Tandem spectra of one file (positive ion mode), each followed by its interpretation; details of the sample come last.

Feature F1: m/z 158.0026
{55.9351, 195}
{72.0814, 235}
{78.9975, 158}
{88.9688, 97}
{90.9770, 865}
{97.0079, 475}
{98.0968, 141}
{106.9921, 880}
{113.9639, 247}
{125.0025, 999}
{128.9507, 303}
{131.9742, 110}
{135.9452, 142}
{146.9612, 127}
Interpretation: Not annotated. RT = 3.8 min

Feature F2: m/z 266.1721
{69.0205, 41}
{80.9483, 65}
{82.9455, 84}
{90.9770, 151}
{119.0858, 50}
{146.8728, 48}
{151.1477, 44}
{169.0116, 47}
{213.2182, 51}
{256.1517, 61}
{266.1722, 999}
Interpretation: Unknown. RT = 3.8 min

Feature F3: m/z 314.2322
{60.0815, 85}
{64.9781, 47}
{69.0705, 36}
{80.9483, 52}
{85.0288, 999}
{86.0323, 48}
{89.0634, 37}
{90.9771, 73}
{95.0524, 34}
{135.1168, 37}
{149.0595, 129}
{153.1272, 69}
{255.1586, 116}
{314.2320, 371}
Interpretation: [M+H]+ of CAR 10:1, C17H31NO4 (rule-based lipid annotation). RT = 3.8 min.
Assigned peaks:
- 60.0815 C3H10N+
- 85.0288 C4H5O2+
- 149.0595 C9H9O2+
- 153.1272 C10H17O+
- 255.1586 C14H23O4+ (loss of C3H9N)
- 314.2320 C17H32NO4+ (precursor)

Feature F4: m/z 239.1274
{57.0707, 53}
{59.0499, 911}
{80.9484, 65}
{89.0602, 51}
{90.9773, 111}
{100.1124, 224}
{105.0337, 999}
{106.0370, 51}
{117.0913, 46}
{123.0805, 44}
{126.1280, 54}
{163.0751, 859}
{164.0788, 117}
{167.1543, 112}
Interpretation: Likely formula C13H18O4 ([M+H]+, ion C13H19O4+). Likely class: Benzene and substituted derivatives. Confidence 0.99. RT = 3.9 min.
Ranked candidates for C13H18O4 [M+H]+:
- 1-(1-hydroxypropan-2-yloxy)propan-2-yl benzoate, CC(CO)OCC(C)OC(=O)c1ccccc1 (0.05)
- 3-(3-hydroxypropoxy)propyl benzoate, O=C(OCCCOCCCO)c1ccccc1 (0.04)
- 1-(2-hydroxypropoxy)propan-2-yl benzoate, CC(O)COCC(C)OC(=O)c1ccccc1 (0.03)
- something else (0.88)
Assigned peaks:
- 57.0707 C4H9+
- 59.0499 C3H7O+
- 89.0602 C4H9O2+
- 105.0337 C7H5O+
- 117.0913 C6H13O2+
- 123.0805 C8H11O+
- 163.0751 C10H11O2+ (loss of C3H8O2)

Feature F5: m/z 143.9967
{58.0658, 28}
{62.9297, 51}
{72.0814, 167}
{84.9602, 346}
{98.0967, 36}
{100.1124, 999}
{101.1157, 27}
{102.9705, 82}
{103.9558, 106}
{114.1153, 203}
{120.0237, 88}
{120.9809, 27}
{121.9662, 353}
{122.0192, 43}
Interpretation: Not annotated. RT = 3.9 min

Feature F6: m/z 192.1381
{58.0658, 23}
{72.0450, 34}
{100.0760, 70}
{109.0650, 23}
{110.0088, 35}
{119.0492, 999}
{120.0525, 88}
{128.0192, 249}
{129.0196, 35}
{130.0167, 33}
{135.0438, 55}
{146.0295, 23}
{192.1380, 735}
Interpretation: The ion is C12H18NO+. Likely class: Benzene and substituted derivatives. Confidence 1.00. RT = 3.9 min.
Assigned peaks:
- 100.0760 C5H10NO+ (loss of C7H8)
- 119.0492 C8H7O+ (loss of C4H11N)
- 192.1380 C12H18NO+ (precursor)

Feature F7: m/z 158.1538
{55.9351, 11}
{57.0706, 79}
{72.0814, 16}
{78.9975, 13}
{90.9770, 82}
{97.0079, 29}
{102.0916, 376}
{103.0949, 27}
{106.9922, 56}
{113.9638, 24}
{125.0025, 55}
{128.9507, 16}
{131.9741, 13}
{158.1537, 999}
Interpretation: The ion is C9H20NO+. Confidence 1.00. RT = 4.1 min.
Assigned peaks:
- 57.0706 C4H9+
- 72.0814 C4H10N+ (loss of C5H10O)
- 102.0916 C5H12NO+ (loss of C4H8)
- 158.1537 C9H20NO+ (precursor)

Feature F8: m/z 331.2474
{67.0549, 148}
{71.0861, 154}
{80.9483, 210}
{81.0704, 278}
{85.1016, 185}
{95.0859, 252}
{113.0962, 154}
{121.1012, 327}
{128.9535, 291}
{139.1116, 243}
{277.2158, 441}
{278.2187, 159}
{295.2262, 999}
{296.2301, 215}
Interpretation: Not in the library, but it fragments like FA 18:1;O2 offset by +15.9949 = +O. Ion C18H35O5+, neutral C18H34O5. Treat the relationship as a lead only. RT = 4.1 min.
Assigned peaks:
- 67.0549 C5H7+
- 71.0861 C5H11+
- 81.0704 C6H9+
- 85.1016 C6H13+
- 95.0859 C7H11+
- 113.0962 C7H13O+
- 121.1012 C9H13+
- 139.1116 C9H15O+
- 277.2158 C18H29O2+ (loss of 3 H2O)
- 295.2262 C18H31O3+ (loss of 2 H2O)

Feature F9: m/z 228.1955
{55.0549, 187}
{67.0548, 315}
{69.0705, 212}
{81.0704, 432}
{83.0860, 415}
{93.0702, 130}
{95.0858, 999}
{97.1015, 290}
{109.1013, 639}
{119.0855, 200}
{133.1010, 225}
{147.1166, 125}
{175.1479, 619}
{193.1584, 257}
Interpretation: The ion is C13H26NO2+. Likely class: Fatty Acyls. Confidence 1.00. RT = 4.1 min.
Assigned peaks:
- 55.0549 C4H7+
- 67.0548 C5H7+
- 69.0705 C5H9+
- 81.0704 C6H9+
- 83.0860 C6H11+
- 93.0702 C7H9+
- 95.0858 C7H11+
- 97.1015 C7H13+
- 109.1013 C8H13+
- 119.0855 C9H11+
- 133.1010 C10H13+ (loss of C3H13NO2)
- 147.1166 C11H15+ (loss of C2H11NO2)
- 175.1479 C13H19+ (loss of 2 H2O + NH3)
- 193.1584 C13H21O+ (loss of H2O + NH3)

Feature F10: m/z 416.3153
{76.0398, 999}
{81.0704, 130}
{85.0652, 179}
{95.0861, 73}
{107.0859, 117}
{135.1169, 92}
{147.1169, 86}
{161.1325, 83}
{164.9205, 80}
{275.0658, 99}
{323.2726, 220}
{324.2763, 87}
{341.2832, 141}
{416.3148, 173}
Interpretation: The ion is C26H42NO3+. Confidence 1.00. RT = 4.2 min.
Assigned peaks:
- 76.0398 C2H6NO2+
- 81.0704 C6H9+
- 85.0652 C5H9O+
- 95.0861 C7H11+
- 107.0859 C8H11+
- 135.1169 C10H15+
- 147.1169 C11H15+
- 161.1325 C12H17+
- 323.2726 C24H35+ (loss of C2H7NO3)
- 341.2832 C24H37O+ (loss of C2H5NO2)
- 416.3148 C26H42NO3+ (precursor)

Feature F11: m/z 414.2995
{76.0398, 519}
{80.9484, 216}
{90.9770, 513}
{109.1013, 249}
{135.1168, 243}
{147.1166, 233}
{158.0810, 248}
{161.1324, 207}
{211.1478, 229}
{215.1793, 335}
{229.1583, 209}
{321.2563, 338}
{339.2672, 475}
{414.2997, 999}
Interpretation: [M+H-2H2O]+ of C26H43NO5: glycodeoxycholic acid, CC(CCC(=O)NCC(=O)O)C1CCC2C3CCC4CC(O)CCC4(C)C3CC(O)C12C, or an isomer much like it. Likely class: Steroids and steroid derivatives. Confidence 0.93. RT = 4.4 min.
Ranked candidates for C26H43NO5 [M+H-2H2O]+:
- glycodeoxycholic acid, CC(CCC(=O)NCC(=O)O)C1CCC2C3CCC4CC(O)CCC4(C)C3CC(O)C12C (0.48)
- something else (0.52)
Assigned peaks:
- 76.0398 C2H6NO2+
- 109.1013 C8H13+
- 135.1168 C10H15+
- 147.1166 C11H15+
- 158.0810 C7H12NO3+
- 161.1324 C12H17+
- 211.1478 C16H19+
- 215.1793 C16H23+
- 229.1583 C16H21O+
- 414.2997 C26H40NO3+ (precursor)

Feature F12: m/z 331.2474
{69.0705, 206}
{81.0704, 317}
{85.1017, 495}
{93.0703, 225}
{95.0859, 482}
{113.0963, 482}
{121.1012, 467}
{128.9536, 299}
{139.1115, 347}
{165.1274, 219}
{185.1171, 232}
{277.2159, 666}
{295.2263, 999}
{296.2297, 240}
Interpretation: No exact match. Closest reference: FA 18:1;O2 ([M+H]+ 315.2530), shifted by +15.9949 (+O). Ion C18H35O5+, neutral C18H34O5. The scaffold is a hypothesis. RT = 4.4 min.
Assigned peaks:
- 69.0705 C5H9+
- 81.0704 C6H9+
- 85.1017 C6H13+
- 93.0703 C7H9+
- 95.0859 C7H11+
- 113.0963 C7H13O+
- 121.1012 C9H13+
- 139.1115 C9H15O+
- 165.1274 C11H17O+
- 277.2159 C18H29O2+ (loss of 3 H2O)
- 295.2263 C18H31O3+ (loss of 2 H2O)

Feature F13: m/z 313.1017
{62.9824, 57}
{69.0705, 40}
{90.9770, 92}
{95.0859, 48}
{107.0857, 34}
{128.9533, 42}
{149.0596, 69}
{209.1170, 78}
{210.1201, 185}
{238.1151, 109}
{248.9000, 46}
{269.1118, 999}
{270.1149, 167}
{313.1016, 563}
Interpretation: No annotation. RT = 4.5 min

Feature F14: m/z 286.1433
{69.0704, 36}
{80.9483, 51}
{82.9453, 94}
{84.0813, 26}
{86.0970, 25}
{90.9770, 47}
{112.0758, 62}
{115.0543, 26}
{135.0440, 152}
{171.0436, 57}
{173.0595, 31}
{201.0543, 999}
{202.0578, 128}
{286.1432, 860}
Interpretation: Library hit: Piperine; C17H19NO3; [M+H]+; O=C(C=CC=Cc1ccc2c(c1)OCO2)N1CCCCC1. Stereochemistry is not determined. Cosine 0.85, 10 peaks. RT = 4.6 min.
Assigned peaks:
- 84.0813 C5H10N+ tetrahydropyridinium (piperidine type)
- 86.0970 C5H12N+ (piece *N1CCCCC1)
- 112.0758 C6H10NO+ (piece *C(=O)N1CCCCC1)
- 115.0543 C9H7+
- 135.0440 C8H7O2+
- 171.0436 C11H7O2+
- 173.0595 C11H9O2+ (piece *C=CC=Cc1ccc2c(c1)OCO2)
- 201.0543 C12H9O3+ (piece *C(=O)C=CC=Cc1ccc2c(c1)OCO2)
- 286.1432 C17H20NO3+ (precursor)

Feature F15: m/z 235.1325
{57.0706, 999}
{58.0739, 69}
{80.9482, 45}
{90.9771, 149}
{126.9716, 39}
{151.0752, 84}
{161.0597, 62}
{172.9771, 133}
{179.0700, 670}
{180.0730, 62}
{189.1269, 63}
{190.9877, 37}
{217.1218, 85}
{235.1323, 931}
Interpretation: Likely formula C14H18O3 ([M+H]+, ion C14H19O3+). Confidence 0.94. RT = 4.6 min.
Ranked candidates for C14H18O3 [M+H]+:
- 7-tert-butyl-5,8-dihydroxy-3,4-dihydro-2H-naphthalen-1-one, CC(C)(C)c1cc(O)c2c(c1O)C(=O)CCC2 (0.09)
- 1-(3-acetyl-5-tert-butyl-2-hydroxyphenyl)ethanone, CC(=O)c1cc(C(C)(C)C)cc(C(C)=O)c1O (0.04)
- CC(C)(C)c1cc(C(=O)O)c(O)c2c1CCC2 (0.04)
- something else (0.83)
Assigned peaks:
- 57.0706 C4H9+
- 151.0752 C9H11O2+ (loss of C5H8O)
- 161.0597 C10H9O2+ (loss of C4H10O)
- 179.0700 C10H11O3+ (loss of C4H8)
- 189.1269 C13H17O+ (loss of CH2O2)
- 217.1218 C14H17O2+ (loss of H2O)
- 235.1323 C14H19O3+ (precursor)

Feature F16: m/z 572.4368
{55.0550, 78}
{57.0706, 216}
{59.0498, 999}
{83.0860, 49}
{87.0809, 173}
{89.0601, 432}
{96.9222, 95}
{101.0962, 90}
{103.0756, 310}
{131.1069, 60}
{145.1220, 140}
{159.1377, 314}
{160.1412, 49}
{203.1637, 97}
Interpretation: Likely formula C28H58O10 ([M+NH4]+, ion C28H62NO10+). Likely class: Organooxygen compounds. Confidence 0.95. RT = 4.9 min.
Assigned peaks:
- 55.0550 C4H7+
- 57.0706 C4H9+
- 59.0498 C3H7O+
- 83.0860 C6H11+
- 87.0809 C5H11O+
- 89.0601 C4H9O2+
- 101.0962 C6H13O+
- 103.0756 C5H11O2+
- 131.1069 C7H15O2+
- 145.1220 C8H17O2+
- 159.1377 C9H19O2+
- 203.1637 C11H23O3+

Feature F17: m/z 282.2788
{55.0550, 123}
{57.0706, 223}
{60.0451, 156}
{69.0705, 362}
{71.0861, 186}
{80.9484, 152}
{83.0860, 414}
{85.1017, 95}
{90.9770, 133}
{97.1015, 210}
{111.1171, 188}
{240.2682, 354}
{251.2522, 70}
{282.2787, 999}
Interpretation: The ion is C18H36NO+. Confidence 1.00. RT = 4.9 min.
Ranked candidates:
- N-[(E)-hexadec-2-enyl]acetamide, CCCCCCCCCCCCCC=CCNC(C)=O as [M+H]+ (0.44)
- N-[(2S,3R)-3-hydroxyhexadecan-2-yl]acetamide, CCCCCCCCCCCCCC(O)C(C)NC(C)=O as [M+H-H2O]+ (0.08)
- something else (0.48)
Assigned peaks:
- 55.0550 C4H7+
- 57.0706 C4H9+
- 60.0451 C2H6NO+
- 69.0705 C5H9+
- 71.0861 C5H11+
- 83.0860 C6H11+
- 85.1017 C6H13+
- 97.1015 C7H13+
- 111.1171 C8H15+
- 240.2682 C16H34N+ (loss of C2H2O)
- 282.2787 C18H36NO+ (precursor)

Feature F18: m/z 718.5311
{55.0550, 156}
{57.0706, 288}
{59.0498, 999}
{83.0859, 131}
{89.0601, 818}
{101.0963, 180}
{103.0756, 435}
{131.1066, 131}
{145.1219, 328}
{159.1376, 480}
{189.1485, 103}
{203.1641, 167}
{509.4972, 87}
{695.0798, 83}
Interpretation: Likely formula C35H72O13 ([M+NH4]+, ion C35H76NO13+). Confidence 0.91. RT = 5.0 min.
Assigned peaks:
- 55.0550 C4H7+
- 57.0706 C4H9+
- 59.0498 C3H7O+
- 83.0859 C6H11+
- 89.0601 C4H9O2+
- 101.0963 C6H13O+
- 103.0756 C5H11O2+
- 131.1066 C7H15O2+
- 145.1219 C8H17O2+
- 159.1376 C9H19O2+
- 189.1485 C10H21O3+
- 203.1641 C11H23O3+

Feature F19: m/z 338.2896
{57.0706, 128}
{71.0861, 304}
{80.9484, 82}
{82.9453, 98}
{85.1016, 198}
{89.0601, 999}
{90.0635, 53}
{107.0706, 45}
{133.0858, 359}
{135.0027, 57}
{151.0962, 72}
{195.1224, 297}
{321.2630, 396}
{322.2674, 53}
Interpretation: Likely formula C17H36O5 ([M+NH4]+, ion C17H40NO5+). Likely class: Organooxygen compounds. Confidence 0.99. RT = 5.0 min.
Ranked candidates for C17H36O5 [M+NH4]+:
- 2-[2-[2-(2-nonoxyethoxy)ethoxy]ethoxy]ethanol, CCCCCCCCCOCCOCCOCCOCCO (0.29)
- 2-[2-[2-[2-(7-methyloctoxy)ethoxy]ethoxy]ethoxy]ethanol, CC(C)CCCCCCOCCOCCOCCOCCO (0.18)
- 2-[2-[2-[2-(6-methyloctoxy)ethoxy]ethoxy]ethoxy]ethanol, CCC(C)CCCCCOCCOCCOCCOCCO (0.09)
- something else (0.44)
Assigned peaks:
- 57.0706 C4H9+
- 71.0861 C5H11+
- 85.1016 C6H13+
- 107.0706 C4H11O3+
- 151.0962 C6H15O4+
- 195.1224 C8H19O5+
- 321.2630 C17H37O5+ (loss of NH3)

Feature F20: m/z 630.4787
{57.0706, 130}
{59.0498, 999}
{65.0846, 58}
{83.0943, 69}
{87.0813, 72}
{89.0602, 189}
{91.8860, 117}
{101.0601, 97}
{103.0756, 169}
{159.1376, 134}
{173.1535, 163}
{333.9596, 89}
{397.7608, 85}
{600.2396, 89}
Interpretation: Likely formula C31H64O11 ([M+NH4]+, ion C31H68NO11+). Likely class: Organooxygen compounds. Confidence 0.91. RT = 5.1 min.
Assigned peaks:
- 57.0706 C4H9+
- 59.0498 C3H7O+
- 87.0813 C5H11O+
- 89.0602 C4H9O2+
- 101.0601 C5H9O2+
- 103.0756 C5H11O2+
- 159.1376 C9H19O2+
- 173.1535 C10H21O2+

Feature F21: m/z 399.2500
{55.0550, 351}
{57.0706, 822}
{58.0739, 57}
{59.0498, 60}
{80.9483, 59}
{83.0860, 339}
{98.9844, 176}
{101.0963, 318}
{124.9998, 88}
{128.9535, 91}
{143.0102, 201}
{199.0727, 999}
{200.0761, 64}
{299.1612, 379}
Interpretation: Tri(butoxyethyl)phosphate, CCCCOCCOP(=O)(OCCOCCCC)OCCOCCCC; C18H39O7P, [M+H]+. No standard was run. Likely class: Organic phosphoric acids and derivatives. Confidence 0.96. RT = 5.5 min.
Ranked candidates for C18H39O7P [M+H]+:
- Tri(butoxyethyl)phosphate, CCCCOCCOP(=O)(OCCOCCCC)OCCOCCCC (0.96)
- something else (0.04)
Assigned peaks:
- 55.0550 C4H7+
- 57.0706 C4H9+ (piece *CCCC)
- 59.0498 C3H7O+
- 83.0860 C6H11+
- 98.9844 H4O4P+
- 101.0963 C6H13O+ (piece *CCOCCCC)
- 124.9998 C2H6O4P+
- 143.0102 C2H8O5P+
- 199.0727 C6H16O5P+
- 299.1612 C12H28O6P+ (piece *OP(=O)(OCCOCCCC)OCCOCCCC)

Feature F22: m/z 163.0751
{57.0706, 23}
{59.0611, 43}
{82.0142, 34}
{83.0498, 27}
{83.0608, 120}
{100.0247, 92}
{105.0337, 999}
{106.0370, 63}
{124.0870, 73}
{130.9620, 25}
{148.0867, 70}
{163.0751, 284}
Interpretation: The ion is C10H11O2+. Possibly formed in the source. Confidence 0.99. RT = 5.5 min.
Assigned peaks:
- 105.0337 C7H5O+ (loss of C3H6O)
- 163.0751 C10H11O2+ (precursor)

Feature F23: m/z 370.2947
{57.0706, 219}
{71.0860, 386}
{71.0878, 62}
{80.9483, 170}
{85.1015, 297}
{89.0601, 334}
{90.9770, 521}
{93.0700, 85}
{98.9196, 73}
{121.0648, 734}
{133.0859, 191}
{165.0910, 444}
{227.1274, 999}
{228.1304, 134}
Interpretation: Likely formula C21H36O4 ([M+NH4]+, ion C21H40NO4+). Likely class: Phenol ethers. Confidence 0.97. RT = 5.8 min.
Ranked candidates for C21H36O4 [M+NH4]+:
- CCCCCCC(C)(C)c1ccc(OCCOCCOCCO)cc1 (0.30)
- something else (0.70)
Assigned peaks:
- 57.0706 C4H9+
- 71.0860 C5H11+
- 85.1015 C6H13+
- 93.0700 C7H9+
- 121.0648 C8H9O+
- 165.0910 C10H13O2+
- 227.1274 C12H19O4+

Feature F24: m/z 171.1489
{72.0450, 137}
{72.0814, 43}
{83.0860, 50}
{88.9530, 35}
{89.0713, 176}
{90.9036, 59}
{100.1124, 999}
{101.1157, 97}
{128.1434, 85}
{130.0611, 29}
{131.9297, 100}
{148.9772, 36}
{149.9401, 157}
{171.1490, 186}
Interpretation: Likely formula C9H18N2O ([M+H]+, ion C9H19N2O+). Confidence 0.90. RT = 5.9 min.
Ranked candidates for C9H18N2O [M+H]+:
- 2-amino-N-cyclohexylpropanamide, CC(N)C(=O)NC1CCCCC1 (0.21)
- something else (0.79)
Assigned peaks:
- 72.0450 C3H6NO+ (loss of C6H13N)
- 72.0814 C4H10N+ (loss of C5H9NO)
- 83.0860 C6H11+ (loss of C3H8N2O)
- 89.0713 C3H9N2O+ (loss of C6H10)
- 100.1124 C6H14N+ (loss of C3H5NO)
- 128.1434 C8H18N+ (loss of HNCO)
- 171.1490 C9H19N2O+ (precursor)

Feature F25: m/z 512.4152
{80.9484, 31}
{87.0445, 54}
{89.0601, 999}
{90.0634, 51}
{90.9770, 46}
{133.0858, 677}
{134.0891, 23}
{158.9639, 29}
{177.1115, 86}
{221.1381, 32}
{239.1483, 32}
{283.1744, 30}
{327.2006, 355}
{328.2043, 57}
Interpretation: Likely formula C26H54O8 ([M+NH4]+, ion C26H58NO8+). Likely class: Organooxygen compounds. Confidence 0.95. RT = 5.9 min.
Ranked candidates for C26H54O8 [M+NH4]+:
- Dodecylheptaglycol, CCCCCCCCCCCCOCCOCCOCCOCCOCCOCCOCCO (0.30)
- CCCCCCCCCCC(C)OCCOCCOCCOCCOCCOCCOCCO (in silico) (0.05)
- something else (0.65)
Assigned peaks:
- 87.0445 C4H7O2+
- 89.0601 C4H9O2+
- 133.0858 C6H13O3+
- 177.1115 C8H17O4+

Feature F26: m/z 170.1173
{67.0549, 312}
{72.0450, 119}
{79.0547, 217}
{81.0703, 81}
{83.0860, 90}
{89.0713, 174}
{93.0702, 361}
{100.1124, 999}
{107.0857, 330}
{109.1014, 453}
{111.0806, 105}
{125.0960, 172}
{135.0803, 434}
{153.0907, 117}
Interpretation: Tentative composition C9H16NO2+. Confidence 0.87. RT = 5.9 min.
Assigned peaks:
- 67.0549 C5H7+
- 72.0450 C3H6NO+ (loss of C6H10O)
- 79.0547 C6H7+ (loss of C3H9NO2)
- 81.0703 C6H9+ (loss of C3H7NO2)
- 83.0860 C6H11+ (loss of C3H5NO2)
- 93.0702 C7H9+ (loss of C2H7NO2)
- 100.1124 C6H14N+ (loss of C3H2O2)
- 107.0857 C8H11+ (loss of CH5NO2)
- 109.1014 C8H13+ (loss of CH3NO2)
- 111.0806 C7H11O+ (loss of C2H5NO)
- 125.0960 C8H13O+ (loss of CH3NO)
- 135.0803 C9H11O+ (loss of H2O + NH3)
- 153.0907 C9H13O2+ (loss of NH3)

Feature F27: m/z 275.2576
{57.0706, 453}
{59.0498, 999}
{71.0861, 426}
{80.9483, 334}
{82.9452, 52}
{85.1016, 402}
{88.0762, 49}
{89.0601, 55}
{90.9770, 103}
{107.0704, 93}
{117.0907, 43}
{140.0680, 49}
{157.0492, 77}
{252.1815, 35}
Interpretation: Likely formula C16H34O3 ([M+H]+, ion C16H35O3+). Likely class: Organooxygen compounds. Confidence 0.99. RT = 6.1 min.
Ranked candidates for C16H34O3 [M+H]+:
- 1-(1-decoxypropan-2-yloxy)propan-2-ol, CCCCCCCCCCOCC(C)OCC(C)O (0.36)
- 2-(2-dodecoxyethoxy)ethanol, CCCCCCCCCCCCOCCOCCO (0.08)
- 2-(2-decoxypropoxy)propan-1-ol, CCCCCCCCCCOC(C)COC(C)CO (0.04)
- something else (0.52)
Assigned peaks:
- 57.0706 C4H9+
- 59.0498 C3H7O+
- 71.0861 C5H11+
- 85.1016 C6H13+
- 107.0704 C4H11O3+
- 117.0907 C6H13O2+

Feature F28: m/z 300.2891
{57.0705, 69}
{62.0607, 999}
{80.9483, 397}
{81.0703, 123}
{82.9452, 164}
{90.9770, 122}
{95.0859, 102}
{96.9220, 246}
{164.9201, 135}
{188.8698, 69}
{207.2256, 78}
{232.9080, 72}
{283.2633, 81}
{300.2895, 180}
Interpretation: NAE 16:0, C18H37NO2, [M+H]+; N-acylethanolamine by its class-specific fragments. Branching and the place of the chain on the backbone are not determined. RT = 6.1 min.
Assigned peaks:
- 57.0705 C4H9+
- 62.0607 C2H8NO+
- 81.0703 C6H9+
- 95.0859 C7H11+
- 283.2633 C18H35O2+ (loss of NH3)
- 300.2895 C18H38NO2+ (precursor)

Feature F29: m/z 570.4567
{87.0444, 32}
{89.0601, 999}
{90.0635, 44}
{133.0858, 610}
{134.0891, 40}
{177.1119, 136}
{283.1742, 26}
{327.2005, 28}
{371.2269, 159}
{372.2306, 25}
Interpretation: Likely formula C29H60O9 ([M+NH4]+, ion C29H64NO9+). Likely class: Organooxygen compounds. Confidence 0.96. RT = 6.1 min.
Ranked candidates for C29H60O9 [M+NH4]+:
- CCCCCCCCCCCC(C)OCCOCCOCCOCCOCCOCCOCCOCCO (0.26)
- CCCCCCCCCCCCCOCCOCCOCCOCCOCCOCCOCCOCCO (0.14)
- CCCCCCCCCCC(CC)OCCOCCOCCOCCOCCOCCOCCOCCO (in silico) (0.04)
- CCCCCCC(CCCCCC)OCCOCCOCCOCCOCCOCCOCCOCCO (in silico) (0.03)
- something else (0.53)
Assigned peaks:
- 89.0601 C4H9O2+
- 133.0858 C6H13O3+
- 177.1119 C8H17O4+
- 371.2269 C16H35O9+

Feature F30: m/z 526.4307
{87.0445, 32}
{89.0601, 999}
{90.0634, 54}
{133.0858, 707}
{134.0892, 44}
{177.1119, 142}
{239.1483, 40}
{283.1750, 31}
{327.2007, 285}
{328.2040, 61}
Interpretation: Likely formula C27H56O8 ([M+NH4]+, ion C27H60NO8+). Likely class: Organooxygen compounds. Confidence 0.99. RT = 6.2 min.
Ranked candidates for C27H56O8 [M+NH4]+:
- CCCCCCCCCCCCCOCCOCCOCCOCCOCCOCCOCCO (0.19)
- CCCCCCCCCCCC(C)OCCOCCOCCOCCOCCOCCOCCO (in silico) (0.10)
- something else (0.71)
Assigned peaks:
- 239.1483 C10H23O6+
- 327.2007 C14H31O8+

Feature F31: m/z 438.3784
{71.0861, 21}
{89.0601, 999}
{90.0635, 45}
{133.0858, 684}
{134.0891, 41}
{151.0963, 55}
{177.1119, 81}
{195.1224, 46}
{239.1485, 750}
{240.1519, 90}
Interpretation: Likely formula C23H48O6 ([M+NH4]+, ion C23H52NO6+). Likely class: Organooxygen compounds. Confidence 0.90. RT = 6.2 min.
Ranked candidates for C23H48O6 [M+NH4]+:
- 2-[2-[2-[2-(2-tridecoxyethoxy)ethoxy]ethoxy]ethoxy]ethanol, CCCCCCCCCCCCCOCCOCCOCCOCCOCCO (0.13)
- CCCCCCCCCCCC(C)OCCOCCOCCOCCOCCO (in silico) (0.08)
- CCCCCCCC(CCCCC)OCCOCCOCCOCCOCCO (0.03)
- something else (0.76)
Assigned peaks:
- 151.0963 C6H15O4+
- 195.1224 C8H19O5+
- 239.1485 C10H23O6+

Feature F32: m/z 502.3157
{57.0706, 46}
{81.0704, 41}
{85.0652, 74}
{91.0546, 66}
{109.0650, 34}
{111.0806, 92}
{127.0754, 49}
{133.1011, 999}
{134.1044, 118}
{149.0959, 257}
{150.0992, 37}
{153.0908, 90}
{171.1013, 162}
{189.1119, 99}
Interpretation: C29H40O6, [M+NH4]+: OCC(O)C1OC(c2ccc(CCC)cc2)OC2C(CCC)OC(c3ccc(CCC)cc3)OC12 or an isomer (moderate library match). Class: Benzenoids / Benzene and substituted derivatives. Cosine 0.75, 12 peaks. RT = 6.2 min.
Assigned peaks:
- 85.0652 C5H9O+
- 91.0546 C7H7+
- 109.0650 C7H9O+
- 133.1011 C10H13+
- 149.0959 C10H13O+
- 153.0908 C9H13O2+
- 171.1013 C9H15O3+
- 189.1119 C9H17O4+

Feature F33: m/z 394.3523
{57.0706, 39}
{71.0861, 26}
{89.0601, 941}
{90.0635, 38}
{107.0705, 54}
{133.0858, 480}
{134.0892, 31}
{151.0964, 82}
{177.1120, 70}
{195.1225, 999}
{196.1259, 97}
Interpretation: Likely formula C21H44O5 ([M+NH4]+, ion C21H48NO5+). Likely class: Organooxygen compounds. Confidence 0.98. RT = 6.2 min.
Ranked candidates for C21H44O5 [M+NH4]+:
- 2-[2-[2-(2-tridecoxyethoxy)ethoxy]ethoxy]ethanol, CCCCCCCCCCCCCOCCOCCOCCOCCO (0.13)
- 2-[2-[2-(2-tridecan-7-yloxyethoxy)ethoxy]ethoxy]ethanol, CCCCCCC(CCCCCC)OCCOCCOCCOCCO (0.06)
- CCCCCCCCCCCC(C)OCCOCCOCCOCCO (in silico) (0.04)
- something else (0.77)
Assigned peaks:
- 107.0705 C4H11O3+
- 151.0964 C6H15O4+
- 195.1225 C8H19O5+

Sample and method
Species: Homo sapiens
MS platform: Q Exactive
Sample metadata: material: blood plasma
Project: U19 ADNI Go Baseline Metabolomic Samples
